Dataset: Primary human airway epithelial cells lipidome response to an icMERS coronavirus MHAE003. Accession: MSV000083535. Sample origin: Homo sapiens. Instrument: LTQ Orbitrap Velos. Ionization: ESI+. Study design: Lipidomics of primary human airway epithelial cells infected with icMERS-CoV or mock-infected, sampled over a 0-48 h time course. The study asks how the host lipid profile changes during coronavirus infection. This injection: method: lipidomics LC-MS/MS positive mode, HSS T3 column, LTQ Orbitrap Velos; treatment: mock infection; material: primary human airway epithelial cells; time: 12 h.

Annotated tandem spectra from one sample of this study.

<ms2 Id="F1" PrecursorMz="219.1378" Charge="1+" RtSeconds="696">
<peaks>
<pt x="219.1380" rel="999" annotation="C14H19O2+ precursor"/>
<pt x="201.1274" rel="80" annotation="C14H17O+"/>
<pt x="191.1068" rel="139" annotation="C12H15O2+"/>
<pt x="191.0701" rel="20"/>
<pt x="175.1118" rel="23" annotation="C12H15O+"/>
<pt x="173.0961" rel="81" annotation="C12H13O+"/>
<pt x="163.0756" rel="23" annotation="C10H11O2+"/>
<pt x="149.0963" rel="22" annotation="C10H13O+"/>
<pt x="149.0598" rel="210" annotation="C9H9O2+"/>
<pt x="135.0806" rel="122" annotation="C9H11O+"/>
</peaks>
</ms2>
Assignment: Ion formula C14H19O2+; adduct and structure open.

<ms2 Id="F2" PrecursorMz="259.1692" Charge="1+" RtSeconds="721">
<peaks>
<pt x="259.1687" rel="999" annotation="C17H23O2+ precursor"/>
<pt x="241.1584" rel="41" annotation="C17H21O+"/>
<pt x="217.1222" rel="73" annotation="C14H17O2+"/>
<pt x="203.1065" rel="72" annotation="C13H15O2+"/>
<pt x="189.1273" rel="40" annotation="C13H17O+"/>
<pt x="175.0753" rel="40" annotation="C11H11O2+"/>
<pt x="149.0597" rel="125" annotation="C9H9O2+"/>
<pt x="137.0960" rel="96" annotation="C9H13O+"/>
<pt x="135.0804" rel="75" annotation="C9H11O+"/>
<pt x="109.1012" rel="100" annotation="C8H13+"/>
</peaks>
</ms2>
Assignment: Ion formula probably C17H23O2+. Another ion of the same compound would help confirm this.

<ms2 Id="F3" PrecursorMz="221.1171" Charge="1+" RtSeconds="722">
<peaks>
<pt x="221.1173" rel="999" annotation="C13H17O3+ precursor"/>
<pt x="203.1067" rel="42" annotation="C13H15O2+"/>
<pt x="193.1224" rel="30" annotation="C12H17O2+"/>
<pt x="179.1067" rel="300" annotation="C11H15O2+"/>
<pt x="175.1119" rel="19" annotation="C12H15O+"/>
<pt x="165.0547" rel="448" annotation="C9H9O3+"/>
<pt x="161.0961" rel="17"/>
<pt x="137.0598" rel="20" annotation="C8H9O2+"/>
</peaks>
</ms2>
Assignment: Ion formula C13H17O3+; adduct and structure open.

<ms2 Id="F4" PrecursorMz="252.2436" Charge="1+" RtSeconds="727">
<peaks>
<pt x="195.1854" rel="168" annotation="C12H23N2+"/>
<pt x="180.1745" rel="85" annotation="C12H22N+"/>
<pt x="155.1542" rel="26"/>
<pt x="153.1385" rel="465" annotation="C9H17N2+"/>
<pt x="140.1434" rel="999" annotation="C9H18N+"/>
<pt x="138.1276" rel="56" annotation="C9H16N+"/>
<pt x="98.0965" rel="43" annotation="C6H12N+"/>
<pt x="96.0809" rel="26"/>
</peaks>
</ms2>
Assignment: C15H30N3+; most likely C15H29N3 as [M+H]+. No structure assigned.

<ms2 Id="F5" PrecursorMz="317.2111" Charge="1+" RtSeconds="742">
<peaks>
<pt x="317.2094" rel="367" annotation="C20H29O3+ precursor"/>
<pt x="299.1994" rel="85" annotation="C20H27O2+"/>
<pt x="289.2160" rel="251" annotation="C19H29O2+"/>
<pt x="191.1065" rel="94" annotation="C12H15O2+"/>
<pt x="187.1116" rel="65" annotation="C13H15O+"/>
<pt x="153.1273" rel="110" annotation="C10H17O+"/>
<pt x="149.0596" rel="999" annotation="C9H9O2+"/>
<pt x="135.0803" rel="81" annotation="C9H11O+"/>
<pt x="125.1325" rel="54" annotation="C9H17+"/>
<pt x="97.0649" rel="61" annotation="C6H9O+"/>
</peaks>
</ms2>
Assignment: Ion formula C20H29O3+; adduct and structure open.

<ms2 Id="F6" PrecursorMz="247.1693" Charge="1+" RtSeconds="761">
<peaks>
<pt x="247.1693" rel="999" annotation="C16H23O2+ precursor"/>
<pt x="229.1587" rel="135" annotation="C16H21O+"/>
<pt x="203.1429" rel="36" annotation="C14H19O+"/>
<pt x="201.1273" rel="50" annotation="C14H17O+"/>
<pt x="191.1067" rel="110" annotation="C12H15O2+"/>
<pt x="177.0910" rel="353" annotation="C11H13O2+"/>
<pt x="149.0961" rel="62" annotation="C10H13O+"/>
<pt x="149.0598" rel="75" annotation="C9H9O2+"/>
<pt x="135.0805" rel="34" annotation="C9H11O+"/>
<pt x="125.0962" rel="45" annotation="C8H13O+"/>
</peaks>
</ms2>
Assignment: Ion formula C16H23O2+; adduct and structure open.

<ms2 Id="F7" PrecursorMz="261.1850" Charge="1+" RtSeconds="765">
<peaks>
<pt x="261.1840" rel="999" annotation="C17H25O2+ precursor"/>
<pt x="243.1744" rel="170" annotation="C17H23O+"/>
<pt x="215.1431" rel="159" annotation="C15H19O+"/>
<pt x="205.1222" rel="487" annotation="C13H17O2+"/>
<pt x="191.1067" rel="180" annotation="C12H15O2+"/>
<pt x="177.0910" rel="198" annotation="C11H13O2+"/>
<pt x="163.1118" rel="175" annotation="C11H15O+"/>
<pt x="149.0961" rel="193" annotation="C10H13O+"/>
<pt x="149.0598" rel="291" annotation="C9H9O2+"/>
<pt x="135.0805" rel="293" annotation="C9H11O+"/>
</peaks>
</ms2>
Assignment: Ion formula C17H25O2+; adduct and structure open.
Ranked candidates for C17H24O2 [M+H]+: falcarindiol, C=CC(O)C#CC#CC(O)C=CCCCCCCC 0.14 | 3,6a-diethyl-2,3,5,6,8,9-hexahydro-1H-benzo[f]chromen-7-one, CCC1CCC2=C(CCC3(CC)C(=O)CCC=C23)O1 0.03 | not listed 0.83

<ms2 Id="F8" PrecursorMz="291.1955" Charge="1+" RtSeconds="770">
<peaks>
<pt x="291.1952" rel="652" annotation="C18H27O3+ precursor"/>
<pt x="273.1847" rel="194" annotation="C18H25O2+"/>
<pt x="249.1849" rel="999" annotation="C16H25O2+"/>
<pt x="191.1066" rel="224" annotation="C12H15O2+"/>
<pt x="169.1223" rel="257" annotation="C10H17O2+"/>
<pt x="149.0597" rel="253" annotation="C9H9O2+"/>
<pt x="141.1274" rel="308" annotation="C9H17O+"/>
<pt x="127.1118" rel="250" annotation="C8H15O+"/>
<pt x="123.1169" rel="265" annotation="C9H15+"/>
<pt x="109.1013" rel="295" annotation="C8H13+"/>
</peaks>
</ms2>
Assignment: Ion formula C18H27O3+; adduct and structure open.

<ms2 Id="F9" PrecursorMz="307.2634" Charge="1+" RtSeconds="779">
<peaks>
<pt x="307.2633" rel="871" annotation="C20H35O2+ precursor"/>
<pt x="149.1323" rel="187" annotation="C11H17+"/>
<pt x="137.1324" rel="270" annotation="C10H17+"/>
<pt x="125.0960" rel="237" annotation="C8H13O+"/>
<pt x="123.1169" rel="761" annotation="C9H15+"/>
<pt x="123.0805" rel="200" annotation="C8H11O+"/>
<pt x="109.1012" rel="999" annotation="C8H13+"/>
<pt x="97.1013" rel="517" annotation="C7H13+"/>
<pt x="97.0649" rel="373" annotation="C6H9O+"/>
<pt x="95.0856" rel="279" annotation="C7H11+"/>
</peaks>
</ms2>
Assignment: C20H35O2+; most likely C20H34O2 as [M+H]+. No structure assigned.

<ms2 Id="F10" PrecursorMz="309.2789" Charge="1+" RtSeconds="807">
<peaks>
<pt x="309.2770" rel="372" annotation="C20H37O2+ precursor"/>
<pt x="291.2318" rel="184"/>
<pt x="233.2263" rel="192" annotation="C17H29+"/>
<pt x="155.1068" rel="178" annotation="C9H15O2+"/>
<pt x="151.1481" rel="412" annotation="C11H19+"/>
<pt x="149.1324" rel="293" annotation="C11H17+"/>
<pt x="137.1324" rel="264" annotation="C10H17+"/>
<pt x="123.1170" rel="451" annotation="C9H15+"/>
<pt x="109.1013" rel="999" annotation="C8H13+"/>
<pt x="95.0857" rel="319" annotation="C7H11+"/>
</peaks>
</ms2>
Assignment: C20H37O2+; most likely C20H36O2 as [M+H]+. No structure assigned.

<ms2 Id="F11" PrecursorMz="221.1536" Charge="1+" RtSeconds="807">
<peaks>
<pt x="221.1534" rel="999" annotation="C14H21O2+ precursor"/>
<pt x="179.1067" rel="63" annotation="C11H15O2+"/>
<pt x="177.1273" rel="86" annotation="C12H17O+"/>
<pt x="165.0910" rel="167" annotation="C10H13O2+"/>
<pt x="161.0961" rel="60" annotation="C11H13O+"/>
<pt x="151.0754" rel="535" annotation="C9H11O2+"/>
<pt x="149.0961" rel="330" annotation="C10H13O+"/>
<pt x="147.0805" rel="155" annotation="C10H11O+"/>
<pt x="135.0805" rel="99" annotation="C9H11O+"/>
<pt x="123.0442" rel="59" annotation="C7H7O2+"/>
</peaks>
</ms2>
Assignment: C14H21O2+; most likely C14H20O2 as [M+H]+. No structure assigned. Class: Organooxygen compounds.

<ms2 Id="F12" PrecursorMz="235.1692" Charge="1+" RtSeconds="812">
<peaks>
<pt x="235.1687" rel="999" annotation="C15H23O2+ precursor"/>
<pt x="179.1064" rel="122" annotation="C11H15O2+"/>
<pt x="177.0908" rel="144" annotation="C11H13O2+"/>
<pt x="175.1116" rel="140" annotation="C12H15O+"/>
<pt x="165.0908" rel="130" annotation="C10H13O2+"/>
<pt x="161.0960" rel="127" annotation="C11H13O+"/>
<pt x="151.0752" rel="77" annotation="C9H11O2+"/>
<pt x="149.0596" rel="253" annotation="C9H9O2+"/>
<pt x="135.0804" rel="86" annotation="C9H11O+"/>
<pt x="113.0597" rel="86" annotation="C6H9O2+"/>
</peaks>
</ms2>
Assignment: Ion formula C15H23O2+; adduct and structure open.
